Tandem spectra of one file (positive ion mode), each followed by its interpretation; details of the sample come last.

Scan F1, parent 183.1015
+++, above 50% of base peak: 81.0704 [C6H9+]	95.0860 [C7H11+ (C3H4O3 lost)]
++, 10-50%: 109.0651 [C7H9O+ (C3H6O2 lost)]	123.0806	137.1325	141.0909 [C8H13O2+ (C2H2O lost)]	165.1274
+, below 10%: 79.0548 [C6H7+]	91.0547	105.0702 [C8H9+ (C2H6O3 lost)]	107.0859 [C8H11+ (C2H4O3 lost)]	109.1015 [C8H13+ (C2H2O3 lost)]	113.9639	119.0857	123.1169	137.0963 [C9H13O+ (CH2O2 lost)]	147.1167	183.1015 [C10H15O3+ precursor]
Composition C10H15O3+; not identified further. Estimated probability 0.99. Retention 7.7 min.

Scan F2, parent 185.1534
+++, above 50% of base peak: 95.0859 [C7H11+ (C4H10O2 lost)]	109.1014 [C8H13+ (C3H8O2 lost)]
++, 10-50%: 81.0704 [C6H9+]	83.0860 [C6H11+]	85.0653 [C5H9O+]	93.0703 [C7H9+ (C4H12O2 lost)]	97.1015 [C7H13+ (C4H8O2 lost)]	107.0858 [C8H11+ (C3H10O2 lost)]	121.1013	123.1169 [C9H15+ (C2H6O2 lost)]	149.1324 [C11H17+ (2 H2O lost)]	167.1429 [C11H19O+ (H2O lost)]	185.1535 [C11H21O2+ precursor]
+, below 10%: 75.0447 [C3H7O2+]	79.0548 [C6H7+]	97.0652 [C6H9O+ (C5H12O lost)]	99.0808 [C6H11O+ (C5H10O lost)]	111.0806 [C7H11O+ (C4H10O lost)]
Ion C11H21O2+, likely [M+H]+ of C11H20O2; structure open. Estimated probability 0.94. Retention 7.7 min.

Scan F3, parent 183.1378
+++, above 50% of base peak: 81.0704 [C6H9+]	95.0860 [C7H11+ (C4H8O2 lost)]	109.0651 [C7H9O+ (C4H10O lost)]	123.0806
++, 10-50%: 137.1324 [C10H17+ (CH2O2 lost)]	141.0909 [C8H13O2+ (C3H6 lost)]	165.1273 [C11H17O+ (H2O lost)]
+, below 10%: 79.0548 [C6H7+]	93.0703 [C7H9+ (C4H10O2 lost)]	105.0703 [C8H9+ (C3H10O2 lost)]	107.0859 [C8H11+ (C3H8O2 lost)]	109.1015 [C8H13+ (C3H6O2 lost)]	113.9640	119.0858	123.1169 [C9H15+ (C2H4O2 lost)]	137.0963 [C9H13O+ (C2H6O lost)]	147.1167 [C11H15+ (2 H2O lost)]	183.1378 [C11H19O2+ precursor]
Composition C11H19O2+; not identified further. Estimated probability 1.00. Retention 7.7 min.

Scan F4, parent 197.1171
+++, above 50% of base peak: 169.1222 [C10H17O2+ (CO lost)]
++, 10-50%: 81.0705 [C6H9+]	95.0860 [C7H11+]	109.1015 [C8H13+ (C3H4O3 lost)]	119.0857	137.0960	151.1117 [C10H15O+ (CH2O2 lost)]	151.1481	197.1165 [C11H17O3+ precursor]
+, below 10%: 83.0497	85.0653	95.0496	107.0859 [C8H11+ (C3H6O3 lost)]	109.0651 [C7H9O+ (C4H8O2 lost)]	121.1013	123.0806	123.1169 [C9H15+ (C2H2O3 lost)]	133.1012
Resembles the [M+H]+ spectrum of Safranal (CC1=C(C=O)C(C)(C)CC=C1, m/z 151.1117); the precursor differs by +CH2O2. Ion C11H17O3+, neutral C11H16O3. The formula is firmer than the structure. Retention 7.7 min.

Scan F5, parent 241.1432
+++, above 50% of base peak: 123.0806	183.1016 [C10H15O3+ (C3H6O lost)]	223.1691
++, 10-50%: 81.0705 [C6H9+]	93.0703 [C7H9+]	95.0860 [C7H11+]	107.0859 [C8H11+]	109.0651 [C7H9O+]	109.1014 [C8H13+]	121.1013	127.0755 [C7H11O2+]	141.0910 [C8H13O2+]	145.1011 [C11H13+ (C2H8O4 lost)]	147.1168 [C11H15+ (C2H6O4 lost)]	149.0961 [C10H13O+ (C3H8O3 lost)]	163.1117 [C11H15O+ (C2H6O3 lost)]	191.1066 [C12H15O2+ (CH6O2 lost)]
+, below 10%: 95.0496 [C6H7O+]
Composition C13H21O4+; not identified further. Estimated probability 1.00. Retention 7.8 min.

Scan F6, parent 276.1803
+++, above 50% of base peak: 195.1013 [C11H15O3+ (C2H11NO2 lost)]	213.1118 [C11H17O4+ (C2H9NO lost)]	227.1274 [C12H19O4+ (CH7NO lost)]
++, 10-50%: 107.0858 [C8H11+]	121.1012	131.0854 [C10H11+]	133.1011	139.1116 [C9H15O+]	149.0959 [C10H13O+]	153.0908	167.1064 [C10H15O2+]	181.1221 [C11H17O2+ (C2H9NO3 lost)]
+, below 10%: 91.0546 [C7H7+]	101.0600	109.1013 [C8H13+]	119.0856	125.0961 [C8H13O+]	177.0908 [C11H13O2+ (C2H13NO3 lost)]
Ion C13H26NO5+, likely [M+NH4]+ of C13H22O5; structure open. Estimated probability 0.96. Retention 7.8 min.
Candidates for C13H22O5 [M+NH4]+, with the chance of each: dimethyl 4-oxoundecanedioate, COC(=O)CCCCCCC(=O)CCC(=O)OC 43%; dimethyl 6-oxoundecanedioate, COC(=O)CCCCC(=O)CCCCC(=O)OC 9%; dimethyl 5-oxoundecanedioate, COC(=O)CCCCCC(=O)CCCC(=O)OC 6%; dimethyl 2-(4-oxobutyl)heptanedioate, COC(=O)CCCCC(CCCC=O)C(=O)OC 6%; something else 36%

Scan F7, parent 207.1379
+++, above 50% of base peak: 119.0857 [C9H11+ (C4H8O2 lost)]	133.1013	147.1168 [C11H15+ (C2H4O2 lost)]	161.1325 [C12H17+ (CH2O2 lost)]	189.1273 [C13H17O+ (H2O lost)]	207.1377 [C13H19O2+ precursor]
++, 10-50%: 93.0703 [C7H9+]	95.0860 [C7H11+]	105.0702 [C8H9+]	107.0859 [C8H11+]	121.1013	123.0807	147.0803 [C10H11O+ (C3H8O lost)]	149.0961 [C10H13O+ (C3H6O lost)]	165.0911 [C10H13O2+ (C3H6 lost)]	165.1274 [C11H17O+ (C2H2O lost)]	171.1168 [C13H15+ (2 H2O lost)]	189.0913
Composition C13H19O2+; not identified further. Estimated probability 1.00. Retention 7.8 min.

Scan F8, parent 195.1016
+++, above 50% of base peak: 107.0859 [C8H11+ (C3H4O3 lost)]	121.1013	125.0962 [C8H13O+ (C3H2O2 lost)]	131.0856 [C10H11+ (CH2O2 + H2O lost)]	149.0961 [C10H13O+ (CH2O2 lost)]	153.0909 [C9H13O2+ (C2H2O lost)]	167.1066 [C10H15O2+ (CO lost)]	195.1019 [C11H15O3+ precursor]
++, 10-50%: 79.0548 [C6H7+]	81.0705 [C6H9+]	91.0547 [C7H7+]	93.0704 [C7H9+]	123.0806	125.0599 [C7H9O2+ (C4H6O lost)]	135.0805 [C9H11O+ (C2H4O2 lost)]	135.1168	137.0961 [C9H13O+ (C2H2O2 lost)]	177.1273
Composition C11H15O3+; not identified further. Estimated probability 1.00. Possibly an in-source product of F6. Retention 7.8 min.

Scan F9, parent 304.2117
+++, above 50% of base peak: 111.0444 [C6H7O2+]	121.1015	123.1171 [C9H15+]	139.1119 [C9H15O+]	167.1067 [C10H15O2+]	199.0642	223.1694 [C14H23O2+ (CH7NO3 lost)]	251.1644 [C15H23O3+ (2 H2O + NH3 lost)]	269.1751 [C15H25O4+ (H2O + NH3 lost)]
++, 10-50%: 81.0706 [C6H9+]	95.0861 [C7H11+]	107.0859 [C8H11+]	113.0601 [C6H9O2+]	177.0913	182.1179	195.1018	209.1537 [C13H21O2+ (C2H9NO3 lost)]	217.0753
Ion C15H30NO5+, likely [M+NH4]+ of C15H26O5; structure open. Estimated probability 0.97. Retention 7.8 min.

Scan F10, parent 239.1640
+++, above 50% of base peak: 119.0858 [C9H11+]	121.1014	175.1481 [C13H19+ (CH2O2 + H2O lost)]	211.1693	221.1534 [C14H21O2+ (H2O lost)]	239.1637 [C14H23O3+ precursor]
++, 10-50%: 81.0705 [C6H9+]	95.0860 [C7H11+]	105.0703 [C8H9+]	107.0860 [C8H11+]	109.1015 [C8H13+]	123.0806	133.1012	135.0805 [C9H11O+]	139.1118 [C9H15O+]	147.1169 [C11H15+ (C3H8O3 lost)]	163.1117 [C11H15O+ (C3H8O2 lost)]	179.1068 [C11H15O2+ (C3H8O lost)]
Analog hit: 5-hydroxyculmorin | CC1(C)C(O)CCC2(C)C3C(O)CC2(C)C(O)C31 | [M+H-H2O]+ | delta +1.9793 | +O -CH2. Ion formula C14H23O3+. Treat the relationship as a lead only. Retention 7.8 min.

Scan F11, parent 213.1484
+++, above 50% of base peak: 81.0705 [C6H9+]	83.0861 [C6H11+]	93.0703 [C7H9+]	107.0859 [C8H11+]	149.1325 [C11H17+ (CH2O2 + H2O lost)]
++, 10-50%: 79.0548 [C6H7+]	91.0547 [C7H7+]	95.0860 [C7H11+]	97.0652 [C6H9O+]	97.1016 [C7H13+]	109.1015 [C8H13+]	111.0807 [C7H11O+]	121.1013	125.0962 [C8H13O+ (C4H8O2 lost)]	135.1168 [C10H15+ (C2H6O3 lost)]	159.1168 [C12H15+ (3 H2O lost)]	167.1430 [C11H19O+ (CH2O2 lost)]
+, below 10%: 131.0856 [C10H11+ (C2H10O3 lost)]
Composition C12H21O3+; not identified further. Estimated probability 1.00. Retention 7.8 min.

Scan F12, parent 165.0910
+++, above 50% of base peak: 147.0804 [C10H11O+ (H2O lost)]
++, 10-50%: 119.0857 [C9H11+ (CH2O2 lost)]	165.0910 [C10H13O2+ precursor]
+, below 10%: 91.0547 [C7H7+ (C3H6O2 lost)]	123.0806	132.0570
Composition C10H13O2+; not identified further. Estimated probability 1.00. Retention 7.8 min.

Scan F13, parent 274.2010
+++, above 50% of base peak: 99.0808 [C6H11O+]	121.1013
++, 10-50%: 85.0653 [C5H9O+]	93.0704 [C7H9+]	95.0860 [C7H11+]	97.0652 [C6H9O+]	101.0601 [C5H9O2+]	125.0962 [C8H13O+]	139.1117 [C9H15O+]	143.1066 [C8H15O2+]
+, below 10%: 81.0705 [C6H9+]	97.1016 [C7H13+]	99.0444 [C5H7O2+]	123.0806	123.1169 [C9H15+]	193.1587 [C13H21O+ (CH7NO3 lost)]	221.1535 [C14H21O2+ (2 H2O + NH3 lost)]	239.1639 [C14H23O3+ (H2O + NH3 lost)]
Composition C14H28NO4+; not identified further. Estimated probability 0.98. Retention 7.9 min.

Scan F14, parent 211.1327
+++, above 50% of base peak: 133.1013	151.1118 [C10H15O+ (C2H4O2 lost)]
++, 10-50%: 81.0705 [C6H9+]	93.0704 [C7H9+]	95.0860 [C7H11+]	105.0702 [C8H9+]	107.0859 [C8H11+]	109.0651 [C7H9O+]	109.1015 [C8H13+]	119.0858 [C9H11+ (C3H8O3 lost)]	123.0806	123.1170 [C9H15+ (C3H4O3 lost)]	137.0961 [C9H13O+ (C3H6O2 lost)]	147.1168 [C11H15+ (CH2O2 + H2O lost)]	151.0755 [C9H11O2+ (C3H8O lost)]	179.1067 [C11H15O2+ (CH4O lost)]	193.1223 [C12H17O2+ (H2O lost)]	211.1310 [C12H19O3+ precursor]
Composition C12H19O3+; not identified further. Estimated probability 1.00. Retention 7.9 min.

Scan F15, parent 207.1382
+++, above 50% of base peak: 161.1324 [C12H17+ (CH2O2 lost)]	179.1430 [C12H19O+ (CO lost)]	207.1377 [C13H19O2+ precursor]
++, 10-50%: 81.0705 [C6H9+]	91.0547 [C7H7+]	93.0704 [C7H9+]	95.0860 [C7H11+]	105.0703 [C8H9+]	107.0859 [C8H11+]	109.0651 [C7H9O+ (C6H10O lost)]	119.0858 [C9H11+ (C4H8O2 lost)]	121.1013	123.0806	133.1013	147.0805 [C10H11O+ (C3H8O lost)]	147.1168 [C11H15+ (C2H4O2 lost)]	151.0754 [C9H11O2+ (C4H8 lost)]	189.1274 [C13H17O+ (H2O lost)]
Composition C13H19O2+; not identified further. Estimated probability 1.00. Retention 7.9 min.

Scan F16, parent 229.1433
+++, above 50% of base peak: 133.1011	215.1275 [C11H19O4+ (CH2 lost)]
++, 10-50%: 91.0546 [C7H7+]	109.1013 [C8H13+]	151.1115 [C10H15O+ (C2H6O3 lost)]	161.0959 [C11H13O+ (CH8O3 lost)]	179.1064 [C11H15O2+ (CH6O2 lost)]	197.1169 [C11H17O3+ (CH4O lost)]
+, below 10%: 81.0704 [C6H9+]	93.0702 [C7H9+]	95.0495	105.0701 [C8H9+]	107.0857 [C8H11+]	119.0856 [C9H11+]	123.1169 [C9H15+]	143.0854 [C11H11+ (CH10O4 lost)]	211.1324
Ion C12H21O4+, likely [M+H]+ of C12H20O4; structure open. Estimated probability 0.99. Retention 7.9 min.

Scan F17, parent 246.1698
+++, above 50% of base peak: 215.1276 [C11H19O4+ (CH5N lost)]
++, 10-50%: 133.1012	151.1116 [C10H15O+ (C2H9NO3 lost)]	161.0959 [C11H13O+ (CH11NO3 lost)]	179.1066 [C11H15O2+ (CH9NO2 lost)]	197.1171 [C11H17O3+ (CH7NO lost)]	229.1432 [C12H21O4+ (NH3 lost)]
+, below 10%: 91.0547 [C7H7+]	107.0858	109.1014 [C8H13+]	211.1328 [C12H19O3+ (H2O + NH3 lost)]
Ion C12H24NO4+, likely [M+NH4]+ of C12H20O4; structure open. Estimated probability 0.99. Retention 7.9 min.
Candidates for C12H20O4 [M+NH4]+, with the chance of each: COC(=O)CCCCCCC1CCC(=O)O1 (in silico) 6%; something else 94%

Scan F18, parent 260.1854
+++, above 50% of base peak: 207.1380 [C13H19O2+ (2 H2O + NH3 lost)]	225.1485 [C13H21O3+ (H2O + NH3 lost)]
++, 10-50%: 147.1168 [C11H15+]	161.1325 [C12H17+ (CH9NO4 lost)]	179.1430 [C12H19O+ (CH7NO3 lost)]	189.1273 [C13H17O+ (H9NO3 lost)]	193.1223 [C12H17O2+ (CH9NO2 lost)]	243.1590 [C13H23O4+ (NH3 lost)]
+, below 10%: 81.0705 [C6H9+]	95.0860 [C7H11+]	105.0703 [C8H9+]	119.0858 [C9H11+]	123.0806	127.0755 [C7H11O2+]	133.1013	153.1275 [C10H17O+]	165.1274 [C11H17O+ (C2H9NO3 lost)]	211.1327 [C12H19O3+ (CH7NO lost)]
Composition C13H26NO4+; not identified further. Estimated probability 1.00. Retention 7.9 min.

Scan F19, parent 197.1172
+++, above 50% of base peak: 109.1015 [C8H13+ (C3H4O3 lost)]	133.1013
++, 10-50%: 81.0705 [C6H9+]	91.0547 [C7H7+]	93.0704 [C7H9+]	95.0860 [C7H11+]	105.0703 [C8H9+ (C3H8O3 lost)]	107.0859 [C8H11+ (C3H6O3 lost)]	119.0858 [C9H11+ (C2H6O3 lost)]	137.0961 [C9H13O+ (C2H4O2 lost)]	151.1118 [C10H15O+ (CH2O2 lost)]	161.0961 [C11H13O+ (2 H2O lost)]
+, below 10%: 79.0548 [C6H7+]	121.1014	123.1170 [C9H15+ (C2H2O3 lost)]	143.0855 [C11H11+ (3 H2O lost)]	179.1066 [C11H15O2+ (H2O lost)]	197.1171 [C11H17O3+ precursor]
Composition C11H17O3+; not identified further. Estimated probability 1.00. May be an in-source fragment of F16. Retention 7.9 min.

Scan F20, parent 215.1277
+++, above 50% of base peak: 109.1015 [C8H13+]	133.1012	151.1117 [C10H15O+ (CH2O2 + H2O lost)]	215.1275 [C11H19O4+ precursor]
++, 10-50%: 81.0704 [C6H9+]	91.0547 [C7H7+]	95.0860 [C7H11+]	105.0702 [C8H9+]	107.0858 [C8H11+]	137.0961 [C9H13O+ (C2H6O3 lost)]	155.1066 [C9H15O2+ (C2H4O2 lost)]	161.0960 [C11H13O+ (3 H2O lost)]
+, below 10%: 113.0599 [C6H9O2+]	119.0857 [C9H11+ (C2H8O4 lost)]	123.0806	161.1324	179.1066 [C11H15O2+ (2 H2O lost)]	197.1170 [C11H17O3+ (H2O lost)]
Composition C11H19O4+; not identified further. Estimated probability 1.00. Possibly an in-source product of F16. Retention 7.9 min.

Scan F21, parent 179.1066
+++, above 50% of base peak: 133.1013	161.0961 [C11H13O+ (H2O lost)]	179.1066 [C11H15O2+ precursor]
++, 10-50%: 81.0705 [C6H9+ (C5H6O2 lost)]	91.0547 [C7H7+ (C4H8O2 lost)]	93.0703 [C7H9+ (C4H6O2 lost)]	95.0496 [C6H7O+ (C5H8O lost)]	95.0860 [C7H11+ (C4H4O2 lost)]	105.0702 [C8H9+ (C3H6O2 lost)]	107.0859 [C8H11+ (C3H4O2 lost)]	109.0652 [C7H9O+ (C4H6O lost)]	109.1016 [C8H13+ (C3H2O2 lost)]	119.0858 [C9H11+ (C2H4O2 lost)]	121.1014	137.0961 [C9H13O+ (C2H2O lost)]	143.0857 [C11H11+ (2 H2O lost)]	151.1118 [C10H15O+ (CO lost)]	161.1325
Composition C11H15O2+; not identified further. May be an in-source fragment. Estimated probability 1.00. Retention 7.9 min.

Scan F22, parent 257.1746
+++, above 50% of base peak: 225.1483 [C13H21O3+ (CH4O lost)]
++, 10-50%: 81.0705 [C6H9+]	95.0860 [C7H11+]	105.0703 [C8H9+]	119.0858 [C9H11+]	121.1014	123.0807	133.1013	147.1168 [C11H15+]	165.1275 [C11H17O+ (C3H8O3 lost)]	175.1119 [C12H15O+ (C2H10O3 lost)]	175.1481 [C13H19+ (CH6O4 lost)]	183.1379 [C11H19O2+ (C3H6O2 lost)]	193.1224 [C12H17O2+ (C2H8O2 lost)]	193.1588 [C13H21O+ (CH2O2 + H2O lost)]	207.1573	221.1536 [C14H21O2+ (2 H2O lost)]	225.1682
Ion C14H25O4+, likely [M+H]+ of C14H24O4; structure open. Estimated probability 0.93. Retention 8.0 min.

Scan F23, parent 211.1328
+++, above 50% of base peak: 133.1013	151.1118 [C10H15O+ (C2H4O2 lost)]
++, 10-50%: 81.0705 [C6H9+]	91.0547 [C7H7+]	93.0703 [C7H9+]	95.0860 [C7H11+]	105.0702 [C8H9+]	107.0859 [C8H11+]	109.0651 [C7H9O+]	109.1015 [C8H13+]	119.0858 [C9H11+ (C3H8O3 lost)]	123.1170 [C9H15+ (C3H4O3 lost)]	137.0961 [C9H13O+ (C3H6O2 lost)]	161.0961 [C11H13O+ (CH6O2 lost)]	179.1066 [C11H15O2+ (CH4O lost)]	193.1223 [C12H17O2+ (H2O lost)]	211.1322 [C12H19O3+ precursor]
+, below 10%: 193.1587
Composition C12H19O3+; not identified further. Estimated probability 1.00. Retention 8.0 min.

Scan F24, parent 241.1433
+++, above 50% of base peak: 121.1014	135.1169 [C10H15+]
++, 10-50%: 81.0705 [C6H9+]	93.0704 [C7H9+]	95.0860 [C7H11+]	107.0859 [C8H11+]	109.1015 [C8H13+]	123.0806	123.1170 [C9H15+]	125.0962 [C8H13O+]	145.1012 [C11H13+ (C2H8O4 lost)]	163.1117 [C11H15O+ (C2H6O3 lost)]	163.1481 [C12H19+ (CH2O4 lost)]	177.1274 [C12H17O+ (CH2O2 + H2O lost)]	181.1223 [C11H17O2+ (C2H4O2 lost)]	205.1223 [C13H17O2+ (2 H2O lost)]	223.1328 [C13H19O3+ (H2O lost)]	241.1430 [C13H21O4+ precursor]
Ion C13H21O4+, likely [M+H]+ of C13H20O4; structure open. Estimated probability 0.94. Retention 8.0 min.

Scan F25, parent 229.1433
+++, above 50% of base peak: 133.1012	151.1117 [C10H15O+ (C2H6O3 lost)]	211.1327 [C12H19O3+ (H2O lost)]
++, 10-50%: 81.0704 [C6H9+]	105.0702 [C8H9+]	107.0858 [C8H11+]	109.0651 [C7H9O+]	109.1014 [C8H13+]	119.0857 [C9H11+]	123.1169 [C9H15+]	161.0960 [C11H13O+ (CH8O3 lost)]	179.1066 [C11H15O2+ (CH6O2 lost)]	193.1222 [C12H17O2+ (2 H2O lost)]	197.1171 [C11H17O3+ (CH4O lost)]
+, below 10%: 93.0703 [C7H9+]	137.0960 [C9H13O+ (C3H8O3 lost)]	183.1378 [C11H19O2+ (CH2O2 lost)]	215.1276 [C11H19O4+ (CH2 lost)]
Composition C12H21O4+; not identified further. Estimated probability 1.00. Retention 8.0 min.

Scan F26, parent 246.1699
+++, above 50% of base peak: 211.1326 [C12H19O3+ (H2O + NH3 lost)]
++, 10-50%: 109.1014 [C8H13+]	115.0755 [C6H11O2+]	119.0857 [C9H11+]	133.1012	151.1116 [C10H15O+ (C2H9NO3 lost)]	161.0960 [C11H13O+ (CH11NO3 lost)]	179.1065 [C11H15O2+ (CH9NO2 lost)]	183.1378 [C11H19O2+ (CH5NO2 lost)]	193.1222 [C12H17O2+ (2 H2O + NH3 lost)]	197.1171 [C11H17O3+ (CH7NO lost)]	229.1432 [C12H21O4+ (NH3 lost)]
+, below 10%: 97.0652 [C6H9O+]	107.0858 [C8H11+]	109.0650	123.1169 [C9H15+]	169.1221	215.1275
Ion C12H24NO4+, likely [M+NH4]+ of C12H20O4; structure open. Estimated probability 0.99. Retention 8.0 min.

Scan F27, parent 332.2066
+++, above 50% of base peak: 233.1171 [C14H17O3+ (C2H13NO3 lost)]	265.1433 [C15H21O4+ (CH9NO2 lost)]
++, 10-50%: 149.0597 [C9H9O2+]	205.1223 [C13H17O2+]	251.1276 [C14H19O4+ (C2H11NO2 lost)]
+, below 10%: 81.0705 [C6H9+]	95.0860 [C7H11+]	97.0652 [C6H9O+]	101.0602 [C5H9O2+]	123.0807	125.0598 [C7H9O2+]	169.1010 [C13H13+]	187.1118 [C13H15O+]	191.1066	215.1067 [C14H15O2+]	297.1712 [C16H25O5+ (H2O + NH3 lost)]
Ion C16H30NO6+, likely [M+NH4]+ of C16H26O6; structure open. Estimated probability 0.97. Retention 8.0 min.

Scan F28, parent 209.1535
+++, above 50% of base peak: 149.1325 [C11H17+ (C2H4O2 lost)]	151.1117 [C10H15O+ (C3H6O lost)]	209.1533 [C13H21O2+ precursor]
++, 10-50%: 79.0548 [C6H7+]	81.0704 [C6H9+]	93.0703 [C7H9+]	95.0860 [C7H11+]	107.0859 [C8H11+]	109.0651 [C7H9O+]	109.1015 [C8H13+]	121.1014	133.1013	135.0805 [C9H11O+ (C4H10O lost)]	135.1168 [C10H15+ (C3H6O2 lost)]	149.0961 [C10H13O+ (C3H8O lost)]	163.1480 [C12H19+ (CH2O2 lost)]	173.1325 [C13H17+ (2 H2O lost)]	191.1430 [C13H19O+ (H2O lost)]
Composition C13H21O2+; not identified further. Estimated probability 1.00. Retention 8.0 min.

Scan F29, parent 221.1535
+++, above 50% of base peak: 93.0704 [C7H9+]	105.0704 [C8H9+]	119.0858 [C9H11+]	133.1013	161.0961 [C11H13O+ (C3H8O lost)]	161.1325 [C12H17+ (C2H4O2 lost)]	175.1119 [C12H15O+ (C2H6O lost)]	175.1480 [C13H19+ (CH2O2 lost)]	179.1067 [C11H15O2+ (C3H6 lost)]	203.1431 [C14H19O+ (H2O lost)]	221.1531 [C14H21O2+ precursor]
++, 10-50%: 91.0547 [C7H7+]	95.0860 [C7H11+]	107.0859 [C8H11+]	121.1014	123.0807	163.1118 [C11H15O+ (C3H6O lost)]	185.1326 [C14H17+ (2 H2O lost)]
Composition C14H21O2+; not identified further. Estimated probability 1.00. Retention 8.0 min.

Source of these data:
Source given for the study: environmental samples
MS platform: Q Exactive
Setting: coastal seawater pier
Material: seawater extracted on PPL resin
Time: 20 h
Treatment: xenobiotic mix spike
Storage ph: 2
Dose: 100 ng
Data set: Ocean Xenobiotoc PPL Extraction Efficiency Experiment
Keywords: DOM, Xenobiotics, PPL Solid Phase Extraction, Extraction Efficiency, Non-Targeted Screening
